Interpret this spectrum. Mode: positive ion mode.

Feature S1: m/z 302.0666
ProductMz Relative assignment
302.0673 59 C15H12NO6+ precursor
285.0396 19 C15H9O6+ (NH3 lost)
284.0562 21 C15H10NO5+ (H2O lost)
267.0304 28
266.0450 22 C15H8NO4+ (2 H2O lost)
259.0600 12 C14H11O5+ (HNCO lost)
257.0444 34 C14H9O5+ (CH3NO lost)
241.0498 51 C14H9O4+ (CH3NO2 lost)
239.0354 20
238.0511 21 C14H8NO3+ (CH2O2 + H2O lost)
229.0504 20 C13H9O4+ (C2H3NO2 lost)
214.0589 17
213.0551 100 C13H9O3+ (C2H3NO3 lost)
211.0392 14 C13H7O3+ (C2H5NO3 lost)
185.0585 11
161.0593 21 C10H9O2+ (C5H3NO4 lost)
157.0654 10 C11H9O+ (C4H3NO5 lost)
148.0389 21 C8H6NO2+ (C7H6O4 lost)
What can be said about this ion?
Ion C15H12NO6+, likely [M+H]+ of C15H11NO6; structure open. Confidence 0.92. Observed at 2.9 min.

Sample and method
Species: Coniochaeta discospora
Instrument: impact HD
Preparation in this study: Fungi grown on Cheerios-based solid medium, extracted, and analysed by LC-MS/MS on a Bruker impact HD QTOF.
Sample metadata: medium: Cheerios-based medium; material: fungal culture extract
Project: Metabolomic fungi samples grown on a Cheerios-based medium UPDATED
Tags: Metabolomic, fungi, Microbes, Cheerios
Repository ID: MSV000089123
